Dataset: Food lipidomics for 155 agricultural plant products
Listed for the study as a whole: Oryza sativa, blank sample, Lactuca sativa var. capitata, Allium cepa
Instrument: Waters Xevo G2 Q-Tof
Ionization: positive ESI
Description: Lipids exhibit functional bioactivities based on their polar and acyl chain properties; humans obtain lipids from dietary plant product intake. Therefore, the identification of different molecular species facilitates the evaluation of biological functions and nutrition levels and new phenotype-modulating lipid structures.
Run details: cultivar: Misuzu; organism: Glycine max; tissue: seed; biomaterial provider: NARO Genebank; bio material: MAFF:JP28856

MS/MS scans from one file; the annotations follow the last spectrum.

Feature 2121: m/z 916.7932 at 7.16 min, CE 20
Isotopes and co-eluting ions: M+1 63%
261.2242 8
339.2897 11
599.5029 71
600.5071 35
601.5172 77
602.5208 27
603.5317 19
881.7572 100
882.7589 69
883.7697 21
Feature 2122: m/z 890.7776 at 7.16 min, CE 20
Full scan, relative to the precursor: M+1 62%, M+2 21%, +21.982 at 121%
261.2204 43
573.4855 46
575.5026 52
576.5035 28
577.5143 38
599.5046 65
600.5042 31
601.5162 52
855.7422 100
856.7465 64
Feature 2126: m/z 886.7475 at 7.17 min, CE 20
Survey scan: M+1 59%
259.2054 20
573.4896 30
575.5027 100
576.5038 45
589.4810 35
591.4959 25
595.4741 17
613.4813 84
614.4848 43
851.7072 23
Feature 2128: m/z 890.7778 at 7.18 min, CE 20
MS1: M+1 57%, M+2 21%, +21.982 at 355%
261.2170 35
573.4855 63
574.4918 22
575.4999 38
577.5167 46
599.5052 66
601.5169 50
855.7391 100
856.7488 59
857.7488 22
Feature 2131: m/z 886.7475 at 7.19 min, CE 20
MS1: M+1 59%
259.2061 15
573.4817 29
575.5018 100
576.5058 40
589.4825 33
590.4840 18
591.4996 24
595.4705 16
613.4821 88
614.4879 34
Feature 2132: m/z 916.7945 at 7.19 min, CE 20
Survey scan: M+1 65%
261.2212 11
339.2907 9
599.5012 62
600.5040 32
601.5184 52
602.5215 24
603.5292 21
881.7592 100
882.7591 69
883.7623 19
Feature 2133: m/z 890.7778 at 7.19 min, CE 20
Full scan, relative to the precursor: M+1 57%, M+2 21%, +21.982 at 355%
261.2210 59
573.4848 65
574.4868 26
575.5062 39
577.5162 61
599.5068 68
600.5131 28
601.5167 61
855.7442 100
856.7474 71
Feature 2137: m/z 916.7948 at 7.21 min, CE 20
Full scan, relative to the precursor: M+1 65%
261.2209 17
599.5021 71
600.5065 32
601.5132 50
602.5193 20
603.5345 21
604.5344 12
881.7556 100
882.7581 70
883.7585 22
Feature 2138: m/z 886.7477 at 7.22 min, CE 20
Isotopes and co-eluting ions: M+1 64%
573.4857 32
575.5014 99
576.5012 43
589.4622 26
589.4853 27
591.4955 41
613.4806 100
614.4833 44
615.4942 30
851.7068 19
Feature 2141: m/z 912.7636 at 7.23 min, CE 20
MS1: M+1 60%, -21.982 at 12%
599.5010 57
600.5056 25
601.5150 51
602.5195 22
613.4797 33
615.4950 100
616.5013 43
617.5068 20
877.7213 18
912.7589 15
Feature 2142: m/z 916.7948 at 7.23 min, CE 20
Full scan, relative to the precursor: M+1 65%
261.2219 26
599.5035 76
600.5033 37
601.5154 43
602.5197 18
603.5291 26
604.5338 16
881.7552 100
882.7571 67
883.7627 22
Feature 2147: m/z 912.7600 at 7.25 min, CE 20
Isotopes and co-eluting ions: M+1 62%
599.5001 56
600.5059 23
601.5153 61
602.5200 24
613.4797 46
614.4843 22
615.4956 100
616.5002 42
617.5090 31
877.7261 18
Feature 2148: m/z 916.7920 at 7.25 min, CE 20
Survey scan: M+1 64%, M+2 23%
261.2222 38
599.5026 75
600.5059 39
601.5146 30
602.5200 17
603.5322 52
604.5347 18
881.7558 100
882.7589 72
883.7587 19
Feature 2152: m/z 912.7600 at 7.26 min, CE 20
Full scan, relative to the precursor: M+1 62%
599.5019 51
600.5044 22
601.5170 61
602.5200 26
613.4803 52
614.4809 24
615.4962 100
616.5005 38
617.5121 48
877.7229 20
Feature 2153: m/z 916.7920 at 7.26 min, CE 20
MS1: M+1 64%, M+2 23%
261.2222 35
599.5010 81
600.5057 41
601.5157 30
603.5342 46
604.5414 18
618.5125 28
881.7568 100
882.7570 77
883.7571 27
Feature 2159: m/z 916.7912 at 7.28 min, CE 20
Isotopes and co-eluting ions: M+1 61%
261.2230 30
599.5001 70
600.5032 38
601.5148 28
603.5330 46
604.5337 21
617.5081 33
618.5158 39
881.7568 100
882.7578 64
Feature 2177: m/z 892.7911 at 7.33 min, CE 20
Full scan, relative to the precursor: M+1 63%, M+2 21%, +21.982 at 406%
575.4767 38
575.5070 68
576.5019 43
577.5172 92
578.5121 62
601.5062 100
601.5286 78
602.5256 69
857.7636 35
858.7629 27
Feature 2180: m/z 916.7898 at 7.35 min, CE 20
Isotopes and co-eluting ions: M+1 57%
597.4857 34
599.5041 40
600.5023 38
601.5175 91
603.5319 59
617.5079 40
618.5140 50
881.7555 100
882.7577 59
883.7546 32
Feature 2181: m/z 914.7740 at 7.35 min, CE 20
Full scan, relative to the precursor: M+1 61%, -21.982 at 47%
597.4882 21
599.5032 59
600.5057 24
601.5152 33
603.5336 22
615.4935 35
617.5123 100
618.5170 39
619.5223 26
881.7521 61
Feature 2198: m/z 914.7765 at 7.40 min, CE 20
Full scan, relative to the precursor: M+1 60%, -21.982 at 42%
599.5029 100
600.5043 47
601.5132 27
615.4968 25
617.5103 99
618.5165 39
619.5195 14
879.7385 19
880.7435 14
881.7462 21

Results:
2121 (916.7932): The ion is C57H106NO7+. Class: Glycerolipids.
Assigned peaks: 339.2897 C21H39O3+ | 599.5029 C39H67O4+ | 601.5172 C39H69O4+ | 603.5317 C39H71O4+ | 881.7572 C57H101O6+ (loss of H2O + NH3) | 882.7589 C56H100NO6+ (loss of CH6O)
2122 (890.7776): The ion is C55H104NO7+.
Assigned peaks: 261.2204 C18H29O+ | 573.4855 C37H65O4+ | 575.5026 C37H67O4+ | 576.5035 C36H66NO4+ | 601.5162 C39H69O4+ | 855.7422 C55H99O6+ (loss of H2O + NH3) | 856.7465 C54H98NO6+ (loss of CH6O)
2126 (886.7475): The ion is C55H100NO7+.
Assigned peaks: 259.2054 C18H27O+ | 573.4896 C37H65O4+ | 575.5027 C37H67O4+ | 589.4810 C37H65O5+ | 591.4959 C37H67O5+ | 613.4813 C39H65O5+ | 851.7072 C55H95O6+ (loss of H2O + NH3)
2128 (890.7778): The ion is C55H104NO7+. Class: Glycerolipids.
Assigned peaks: 573.4855 C37H65O4+ | 575.4999 C37H67O4+ | 577.5167 C37H69O4+ | 601.5169 C39H69O4+ | 855.7391 C55H99O6+ (loss of H2O + NH3)
2131 (886.7475): C55H100NO7+; most likely C55H96O7 as [M+NH4]+. No structure assigned. Class: Glycerolipids.
Assigned peaks: 259.2061 C18H27O+ | 575.5018 C37H67O4+ | 589.4825 C37H65O5+ | 591.4996 C37H67O5+ | 613.4821 C39H65O5+
2132 (916.7945): The ion is C57H106NO7+.
Assigned peaks: 261.2212 C18H29O+ | 339.2907 C21H39O3+ | 599.5012 C39H67O4+ | 600.5040 C38H66NO4+ | 601.5184 C39H69O4+ | 881.7592 C57H101O6+ (loss of H2O + NH3) | 882.7591 C56H100NO6+ (loss of CH6O)
2133 (890.7778): The ion is C55H104NO7+.
Assigned peaks: 261.2210 C18H29O+ | 573.4848 C37H65O4+ | 575.5062 C37H67O4+ | 577.5162 C37H69O4+ | 601.5167 C39H69O4+ | 855.7442 C55H99O6+ (loss of H2O + NH3) | 856.7474 C54H98NO6+ (loss of CH6O)
2137 (916.7948): The ion is C57H106NO7+.
Assigned peaks: 261.2209 C18H29O+ | 599.5021 C39H67O4+ | 603.5345 C39H71O4+ | 604.5344 C38H70NO4+ | 881.7556 C57H101O6+ (loss of H2O + NH3) | 882.7581 C56H100NO6+ (loss of CH6O)
2138 (886.7477): The ion is C55H100NO7+.
Assigned peaks: 573.4857 C37H65O4+ | 575.5014 C37H67O4+ | 576.5012 C36H66NO4+ | 589.4853 C37H65O5+ | 591.4955 C37H67O5+ | 613.4806 C39H65O5+
2141 (912.7636): The ion is C57H102NO7+.
Assigned peaks: 599.5010 C39H67O4+ | 613.4797 C39H65O5+ | 615.4950 C39H67O5+ | 912.7589 precursor
2142 (916.7948): The ion is C57H106NO7+.
Assigned peaks: 261.2219 C18H29O+ | 599.5035 C39H67O4+ | 600.5033 C38H66NO4+ | 604.5338 C38H70NO4+ | 881.7552 C57H101O6+ (loss of H2O + NH3) | 882.7571 C56H100NO6+ (loss of CH6O)
2147 (912.7600): The ion is C57H102NO7+.
Assigned peaks: 599.5001 C39H67O4+ | 613.4797 C39H65O5+ | 615.4956 C39H67O5+ | 877.7261 C57H97O6+ (loss of H2O + NH3)
2148 (916.7920): The ion is C57H106NO7+.
Assigned peaks: 261.2222 C18H29O+ | 599.5026 C39H67O4+ | 602.5200 C38H68NO4+ | 603.5322 C39H71O4+ | 881.7558 C57H101O6+ (loss of H2O + NH3) | 882.7589 C56H100NO6+ (loss of CH6O)
2152 (912.7600): The ion is C57H102NO7+.
Assigned peaks: 599.5019 C39H67O4+ | 601.5170 C39H69O4+ | 613.4803 C39H65O5+ | 615.4962 C39H67O5+ | 617.5121 C39H69O5+ | 877.7229 C57H97O6+ (loss of H2O + NH3)
2153 (916.7920): The ion is C57H106NO7+.
Assigned peaks: 261.2222 C18H29O+ | 599.5010 C39H67O4+ | 601.5157 C39H69O4+ | 603.5342 C39H71O4+ | 618.5125 C38H68NO5+ | 881.7568 C57H101O6+ (loss of H2O + NH3) | 882.7570 C56H100NO6+ (loss of CH6O)
2159 (916.7912): The ion is C57H106NO7+.
Assigned peaks: 261.2230 C18H29O+ | 599.5001 C39H67O4+ | 600.5032 C38H66NO4+ | 603.5330 C39H71O4+ | 881.7568 C57H101O6+ (loss of H2O + NH3) | 882.7578 C56H100NO6+ (loss of CH6O)
2177 (892.7911): The ion is C55H106NO7+.
Assigned peaks: 575.5070 C37H67O4+ | 576.5019 C36H66NO4+ | 577.5172 C37H69O4+ | 578.5121 C36H68NO4+ | 601.5062 C35H69O7+ | 857.7636 C55H101O6+ (loss of H2O + NH3) | 858.7629 C54H100NO6+ (loss of CH6O)
2180 (916.7898): The ion is C57H106NO7+.
Assigned peaks: 599.5041 C39H67O4+ | 600.5023 C38H66NO4+ | 601.5175 C39H69O4+ | 603.5319 C39H71O4+ | 618.5140 C38H68NO5+ | 881.7555 C57H101O6+ (loss of H2O + NH3) | 882.7577 C56H100NO6+ (loss of CH6O)
2181 (914.7740): The ion is C57H104NO7+. Class: Glycerolipids.
Assigned peaks: 597.4882 C39H65O4+ | 599.5032 C39H67O4+ | 603.5336 C39H71O4+ | 617.5123 C39H69O5+
2198 (914.7765): The ion is C57H104NO7+. Class: Glycerolipids.
Assigned peaks: 599.5029 C39H67O4+ | 615.4968 C39H67O5+ | 617.5103 C39H69O5+ | 879.7385 C57H99O6+ (loss of H2O + NH3) | 880.7435 C56H98NO6+ (loss of CH6O)
